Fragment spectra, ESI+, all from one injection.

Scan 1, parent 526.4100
(79.0548 102) C6H7+, (81.0705 398) C6H9+, (83.0863 152) C6H11+, (91.0549 99) C7H7+, (93.0703 134) C7H9+, (95.0861 363) C7H11+, (97.1018 59) C7H13+, (107.0860 86) C8H11+
(109.1016 994) C8H13+, (111.0810 74) C7H11O+, (119.0859 86) C9H11+, (121.1018 63) C9H13+, (123.1170 68) C9H15+, (133.1010 66) C10H13+, (135.1171 54) C10H15+, (137.0962 66) C9H13O+
(155.1070 78) C9H15O2+, (173.1175 286) C9H17O3+, (229.1434 906) C12H21O4+, (263.2362 82), (337.2736 809) C21H37O3+, (491.3726 1000) C30H51O5+ loss of H2O + NH3
Annotation?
The ion is C30H56NO6+. RT 14.4 min.

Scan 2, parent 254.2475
(71.0861 26) C5H11+, (79.0550 30) C6H7+, (81.0705 123) C6H9+, (82.0657 25) C5H8N+, (83.0862 106) C6H11+, (84.0814 40) C5H10N+, (86.0606 30) C4H8NO+, (93.0702 18) C7H9+
(95.0861 162) C7H11+, (96.0813 72) C6H10N+, (97.1017 56) C7H13+, (98.0968 45) C6H12N+, (100.0762 65) C5H10NO+, (109.1014 70) C8H13+, (110.0967 38) C7H12N+, (111.1172 20) C8H15+
(123.1172 30) C9H15+, (124.1124 23) C8H14N+, (212.9746 69), (213.0160 31), (236.2373 73) C16H30N+ loss of H2O, (254.2479 1000) C16H32NO+ (precursor)
Best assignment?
The ion is C16H32NO+. RT 14.0 min.

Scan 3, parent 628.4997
(71.0862 224) C5H11+, (73.0655 76) C4H9O+, (83.0862 47) C6H11+, (85.1018 189) C6H13+, (87.0446 68) C4H7O2+, (89.0603 1000) C4H9O2+, (97.1017 54) C7H13+, (107.0708 38) C4H11O3+
(117.0914 60) C6H13O2+, (133.0861 492) C6H13O3+, (177.1123 181) C8H17O4+, (285.2788 65) C18H37O2+, (329.3055 37) C20H41O3+, (611.4734 60) C32H67O10+ loss of NH3
What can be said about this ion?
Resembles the [M+NH4]+ spectrum of Polidocanol (CCCCCCCCCCCCOCCOCCOCCOCCOCCOCCOCCOCCOCCO, m/z 600.4681); the precursor differs by +C2H4. That gives C32H66O10 ([M+NH4]+). Reads as C2H4 more (chain two carbons longer, or two methyls). RT 14.2 min.

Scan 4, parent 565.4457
(79.0548 168) C6H7+, (81.0705 345) C6H9+, (83.0861 212) C6H11+, (91.0548 108) C7H7+, (93.0704 245) C7H9+, (95.0861 397) C7H11+, (97.1018 173) C7H13+, (105.0702 115) C8H9+
(107.0860 201) C8H11+, (109.1016 240) C8H13+, (119.0859 117) C9H11+, (121.1016 162) C9H13+, (133.1012 113) C10H13+, (135.1174 122) C10H15+, (137.0598 144) C8H9O2+, (153.0547 300) C8H9O3+
(263.2005 119) C17H27O2+, (282.2794 222), (310.3108 200), (511.4156 124) C34H55O3+ loss of 3 H2O, (529.4247 1000) C34H57O4+ loss of 2 H2O, (547.4681 105)
What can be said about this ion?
Likely formula C34H60O6 ([M+H]+, ion C34H61O6+). RT 14.0 min.

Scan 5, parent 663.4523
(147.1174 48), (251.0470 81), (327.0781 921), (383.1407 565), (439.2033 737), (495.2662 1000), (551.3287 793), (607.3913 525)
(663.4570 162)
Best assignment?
No confident match or formula. RT 14.0 min.

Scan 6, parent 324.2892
(71.0862 81) C5H11+, (72.0451 118) C3H6NO+, (85.1018 51) C6H13+, (100.0398 526) C4H6NO2+, (324.2901 1000) C20H38NO2+ (precursor)
Which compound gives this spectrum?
The ion is C20H38NO2+. RT 14.3 min.

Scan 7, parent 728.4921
(81.0705 236) C6H9+, (93.0703 283) C7H9+, (95.0860 284) C7H11+, (107.0859 1000) C8H11+, (109.0652 320) C7H9O+, (109.1014 385) C8H13+, (111.0810 217) C7H11O+, (121.1016 243) C9H13+
(123.0806 457) C8H11O+, (125.0963 958) C8H13O+, (133.1016 196) C10H13+, (135.0805 199) C9H11O+, (149.0963 790) C10H13O+, (153.0912 488) C9H13O2+, (167.1066 348) C10H15O2+, (171.1015 283) C9H15O3+
(429.3015 172), (447.3084 281), (625.4092 297) C38H57O7+, (643.4202 567) C38H59O8+ loss of CH11NO3, (661.4294 262), (728.4932 265) C39H70NO11+ (precursor)
Annotation?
Likely formula C39H66O11 ([M+NH4]+, ion C39H70NO11+). RT 14.4 min.
Chance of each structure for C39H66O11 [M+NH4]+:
  O-Demethylabierixin, CC(=CC(C)C(=O)O)CCC(O)CC1CC(O)C(C)C2(O1)OC(C)(C1CCC(C)(C3OC(C4OC(O)(CO)C(C)CC4C)CC3C)O1)CC2C (0.05)
  C=CCOC(=O)C(C)C(OC)C(C)C1OC2(CCC(C)(C3CCC(CC)(C4OC(C5OC(O)(CO)C(C)CC5C)CC4C)O3)O2)CC(O)C1C (0.04)
  CC1CC(C)C(O)(CO)OC1C1CC(C)C(C2(C)CCC(C3(C)CC(C)C4(OC(CC5CCC(C)C(C(C)C(=O)O)O5)CC(O)C4C)O3)O2)O1 (in silico) (0.03)
  something else (0.88)

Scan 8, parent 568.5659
(70.0659 70), (71.0863 41) C5H11+, (81.0706 31) C6H9+, (83.0863 27) C6H11+, (85.1019 25) C6H13+, (88.0763 129), (95.0861 34) C7H11+, (97.1015 15)
(102.0918 130), (109.1017 20) C8H13+, (283.2628 160) C18H35O2+, (284.2948 446) C18H38NO+, (302.3064 30) C18H40NO2+, (311.2579 20) C19H35O3+, (311.2943 417) C20H39O2+, (312.3259 156) C20H42NO+
(312.3583 15), (330.3358 14), (533.4556 25), (568.5663 1000) C36H74NO3+ (precursor)
Best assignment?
The ion is C36H74NO3+. Likely class: Fatty Acyls. RT 14.1 min.

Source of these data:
Organism or sample type: Streptomyces clavuligerus
Study design: Streptomyces clavuligerus wild type and strains overexpressing frr, rpsL or rpsL variants (K88E, L90K, R94G) were grown on solid media and extracted with methanol or ethyl acetate. Untargeted LC-MS/MS and molecular networking were used to find specialized metabolites, including ones from silent gene clusters.
Strain: ATCC 27064
Study: Streptomyces clavuligerus Lab
